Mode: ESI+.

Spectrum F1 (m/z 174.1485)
mz=86.096 h=12 ann=C5H12N+ (loss of C4H8O2), mz=114.055 h=4, mz=114.128 h=100 ann=C7H16N+ (loss of C2H4O2), mz=120.081 h=22, mz=146.060 h=3, mz=174.149 h=10 ann=C9H20NO2+ (precursor)
ID: Likely formula C9H19NO2 ([M+H]+, ion C9H20NO2+). Likely class: Carboxylic acids and derivatives. RT 130 s.
Structure candidates for C9H19NO2 [M+H]+, most likely first: 3-(3-methylbutylamino)butanoic acid, CC(C)CCNC(C)CC(=O)O 12%; 3-(pentan-2-ylamino)butanoic acid, CCCC(C)NC(C)CC(=O)O 3%; not listed 85%

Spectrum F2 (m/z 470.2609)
mz=84.044 h=55 ann=C4H6NO+, mz=86.096 h=100 ann=C5H12N+, mz=101.071 h=84 ann=C4H9N2O+, mz=120.081 h=27 ann=C8H10N+, mz=183.113 h=67 ann=C9H15N2O2+, mz=197.128 h=33 ann=C10H17N2O2+, mz=211.107 h=32 ann=C10H15N2O3+, mz=242.149 h=46 ann=C11H20N3O3+, mz=243.134 h=34 ann=C11H19N2O4+, mz=339.166 h=54 ann=C15H23N4O5+
ID: Likely formula C21H35N5O7 ([M+H]+, ion C21H36N5O7+). Likely class: Polypeptides. RT 141 s.

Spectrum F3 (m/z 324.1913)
mz=154.122 h=21 ann=C9H16NO+, mz=165.102 h=39 ann=C9H13N2O+, mz=172.133 h=5 ann=C9H18NO2+, mz=182.117 h=8 ann=C10H16NO2+, mz=183.113 h=4, mz=279.170 h=100 ann=C15H23N2O3+ (loss of CH3NO), mz=307.164 h=9 ann=C16H23N2O4+ (loss of NH3), mz=324.191 h=4 ann=C16H26N3O4+ (precursor)
ID: Tentative composition C16H26N3O4+. RT 150 s.

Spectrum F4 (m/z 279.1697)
mz=86.096 h=100 ann=C5H12N+, mz=104.070 h=6 ann=C4H10NO2+, mz=120.081 h=21 ann=C8H10N+, mz=149.023 h=8 ann=C8H5O3+, mz=165.102 h=4, mz=166.086 h=15 ann=C9H12NO2+, mz=219.057 h=5, mz=231.113 h=18 ann=C13H15N2O2+ (loss of C2H8O), mz=279.170 h=8 ann=C15H23N2O3+ (precursor)
ID: The ion is C15H23N2O3+. Likely class: Carboxylic acids and derivatives. RT 150 s.

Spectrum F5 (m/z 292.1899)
mz=105.070 h=100 ann=C8H9+, mz=122.096 h=11 ann=C8H12N+, mz=246.222 h=3, mz=274.179 h=20 ann=C17H24NO2+ (loss of H2O), mz=274.215 h=6
ID: Likely formula C17H25NO3 ([M+H]+, ion C17H26NO3+). Likely class: Fatty Acyls. RT 210 s.
Structure candidates for C17H25NO3 [M+H]+, most likely first: 9-oxo-9-(2-phenylethylamino)nonanoic acid, O=C(O)CCCCCCCC(=O)NCCc1ccccc1 (in silico) 21%; 9-hydroxy-8-oxo-N-(2-phenylethyl)nonanamide, O=C(CO)CCCCCCC(=O)NCCc1ccccc1 5%; not listed 74%

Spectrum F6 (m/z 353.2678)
mz=81.070 h=37 ann=C6H9+, mz=95.085 h=46 ann=C7H11+, mz=109.101 h=26 ann=C8H13+, mz=121.101 h=23 ann=C9H13+, mz=141.127 h=21 ann=C9H17O+, mz=169.159 h=52 ann=C11H21O+, mz=183.138 h=100 ann=C11H19O2+, mz=251.237 h=53 ann=C17H31O+, mz=279.231 h=21 ann=C18H31O2+ (loss of C3H6O2), mz=353.268 h=43 ann=C21H37O4+ (precursor)
ID: The ion is C21H37O4+. RT 312 s.

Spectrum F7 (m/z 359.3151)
mz=81.070 h=75 ann=C6H9+, mz=83.086 h=24 ann=C6H11+, mz=85.101 h=39 ann=C6H13+, mz=95.085 h=88 ann=C7H11+, mz=97.101 h=28 ann=C7H13+, mz=109.101 h=45 ann=C8H13+, mz=123.117 h=31 ann=C9H15+, mz=155.143 h=67 ann=C10H19O+, mz=249.257 h=21 ann=C18H33+, mz=267.268 h=100 ann=C18H35O+ (loss of C3H8O3)
ID: Likely formula C21H42O4 ([M+H]+, ion C21H43O4+). Likely class: Glycerolipids. RT 342 s.

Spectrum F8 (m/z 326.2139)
mz=210.130 h=6 ann=C12H20NS+, mz=224.146 h=5 ann=C13H22NS+, mz=280.209 h=37 ann=C17H30NS+ (loss of CH2O2), mz=290.193 h=6 ann=C18H28NS+ (loss of 2 H2O), mz=308.203 h=100 ann=C18H30NOS+ (loss of H2O), mz=326.214 h=52 ann=C18H32NO2S+ (precursor)
ID: Likely formula C18H31NO2S ([M+H]+, ion C18H32NO2S+). Likely class: Azoles. RT 354 s.

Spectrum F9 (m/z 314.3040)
mz=81.070 h=10 ann=C6H9+, mz=83.086 h=10 ann=C6H11+, mz=85.101 h=19 ann=C6H13+, mz=95.085 h=19 ann=C7H11+, mz=97.101 h=9 ann=C7H13+, mz=109.101 h=9 ann=C8H13+, mz=149.095 h=5, mz=296.294 h=19 ann=C19H38NO+ (loss of H2O), mz=297.278 h=84 ann=C19H37O2+ (loss of NH3), mz=314.306 h=100 ann=C19H40NO2+ (precursor)
ID: Level 2: Heptadecanoyl Ethanolamide | C19H39NO2 | [M+H]+ | CCCCCCCCCCCCCCCCC(=O)NCCO Shorthand NAE 17:0. The spectrum does not place double bonds or branches. Compound class: Organonitrogen compounds. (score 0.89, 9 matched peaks). RT 372 s.

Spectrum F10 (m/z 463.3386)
mz=81.070 h=1 ann=C6H9+, mz=95.085 h=1 ann=C7H11+, mz=97.101 h=1 ann=C7H13+, mz=105.070 h=1 ann=C8H9+, mz=183.099 h=18 ann=C8H16NaO3+, mz=303.229 h=3 ann=C18H32NaO2+, mz=319.226 h=1, mz=445.328 h=18 ann=C26H46NaO4+ (loss of H2O), mz=447.350 h=1, mz=463.341 h=100 ann=C26H48NaO5+ (precursor)
ID: Likely formula C26H48O5 ([M+Na]+, ion C26H48NaO5+). RT 378 s.

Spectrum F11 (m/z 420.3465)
mz=81.070 h=15 ann=C6H9+, mz=95.085 h=12 ann=C7H11+, mz=109.101 h=7 ann=C8H13+, mz=121.101 h=11 ann=C9H13+, mz=135.117 h=20 ann=C10H15+, mz=149.132 h=9 ann=C11H17+, mz=163.148 h=15 ann=C12H19+, mz=247.242 h=80 ann=C18H31+, mz=357.315 h=15 ann=C25H41O+ (loss of CH5NO2), mz=385.310 h=100 ann=C26H41O2+ (loss of H2O + NH3)
ID: The ion is C26H46NO3+. RT 397 s.

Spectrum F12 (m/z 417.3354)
mz=81.070 h=31 ann=C6H9+, mz=95.085 h=50 ann=C7H11+, mz=109.101 h=30 ann=C8H13+, mz=145.101 h=34 ann=C11H13+, mz=147.117 h=29 ann=C11H15+, mz=159.117 h=39 ann=C12H15+, mz=353.320 h=100 ann=C26H41+ (loss of CH2O2 + H2O), mz=371.330 h=75 ann=C26H43O+ (loss of CH2O2), mz=381.315 h=50 ann=C27H41O+ (loss of 2 H2O), mz=399.325 h=77 ann=C27H43O2+ (loss of H2O)
ID: Likely formula C27H44O3 ([M+H]+, ion C27H45O3+). Likely class: Steroids and steroid derivatives. RT 402 s.

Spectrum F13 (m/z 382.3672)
mz=81.070 h=55 ann=C6H9+, mz=83.085 h=79 ann=C6H11+, mz=95.085 h=75 ann=C7H11+, mz=97.101 h=100 ann=C7H13+, mz=109.101 h=38 ann=C8H13+, mz=111.117 h=51 ann=C8H15+, mz=123.117 h=21 ann=C9H15+, mz=125.132 h=25 ann=C9H17+, mz=347.331 h=48 ann=C24H43O+ (loss of H2O + NH3), mz=382.369 h=30 ann=C24H48NO2+ (precursor)
ID: The ion is C24H48NO2+. RT 411 s.

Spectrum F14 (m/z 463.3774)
mz=81.070 h=48 ann=C6H9+, mz=83.085 h=8 ann=C6H11+, mz=93.070 h=8 ann=C7H9+, mz=95.085 h=69 ann=C7H11+, mz=97.101 h=8 ann=C7H13+, mz=109.101 h=56 ann=C8H13+, mz=123.116 h=8 ann=C9H15+, mz=127.111 h=44 ann=C8H15O+, mz=201.148 h=24 ann=C11H21O3+, mz=463.376 h=100 ann=C29H51O4+ (precursor)
ID: Tentative composition C29H51O4+. RT 414 s.

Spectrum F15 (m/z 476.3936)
mz=85.101 h=44 ann=C6H13+, mz=99.117 h=5 ann=C7H15+, mz=101.059 h=11 ann=C5H9O2+, mz=111.044 h=17 ann=C6H7O2+, mz=117.091 h=11 ann=C6H13O2+, mz=129.054 h=13 ann=C6H9O3+, mz=147.065 h=5 ann=C6H11O4+, mz=187.096 h=100 ann=C9H15O4+, mz=255.268 h=8 ann=C17H35O+, mz=313.309 h=9 ann=C20H41O2+
ID: Likely formula C26H50O6 ([M+NH4]+, ion C26H54NO6+). Likely class: Fatty Acyls. RT 427 s.
Structure candidates for C26H50O6 [M+NH4]+, most likely first: CCCCCCCCCCCCCCOCC(C)OCC(C)OC(=O)CCCCC(=O)O (in silico) 15%; not listed 85%

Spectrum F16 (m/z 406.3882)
mz=83.086 h=6 ann=C6H11+, mz=85.101 h=100 ann=C6H13+, mz=97.101 h=11 ann=C7H13+, mz=99.117 h=10 ann=C7H15+, mz=113.133 h=4 ann=C8H17+, mz=117.091 h=16 ann=C6H13O2+, mz=140.134 h=3, mz=197.226 h=4, mz=255.268 h=11, mz=313.310 h=5 ann=C20H41O2+ (loss of C3H11NO2)
ID: Likely formula C23H48O4 ([M+NH4]+, ion C23H52NO4+). RT 439 s.
Structure candidates for C23H48O4 [M+NH4]+, most likely first: CCCCCCCCCCCCCCOCC(C)OCC(C)OCC(C)O 23%; 2-[2-(2-tetradecoxypropoxy)propoxy]propan-1-ol, CCCCCCCCCCCCCCOC(C)COC(C)COC(C)CO 3%; not listed 74%

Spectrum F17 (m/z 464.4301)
mz=85.101 h=100 ann=C6H13+, mz=89.060 h=67, mz=97.101 h=12 ann=C7H13+, mz=99.117 h=10 ann=C7H15+, mz=117.091 h=28 ann=C6H13O2+, mz=133.086 h=29, mz=195.122 h=21 ann=C8H19O5+, mz=255.268 h=12 ann=C17H35O+, mz=313.309 h=14, mz=447.404 h=31 ann=C26H55O5+ (loss of NH3)
ID: Likely formula C26H54O5 ([M+NH4]+, ion C26H58NO5+). Likely class: Organooxygen compounds. RT 448 s.
Structure candidates for C26H54O5 [M+NH4]+, most likely first: CCCCCCCCCCCCCCOCC(C)OCC(C)OCC(C)OCC(C)O (in silico) 19%; not listed 81%

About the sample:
Source: Homo sapiens
Acquired on: Q Exactive
Preparation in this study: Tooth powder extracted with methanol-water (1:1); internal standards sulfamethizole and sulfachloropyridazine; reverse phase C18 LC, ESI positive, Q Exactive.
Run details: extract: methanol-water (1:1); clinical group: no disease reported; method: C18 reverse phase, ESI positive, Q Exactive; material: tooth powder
Project: phase2 1000 teeth
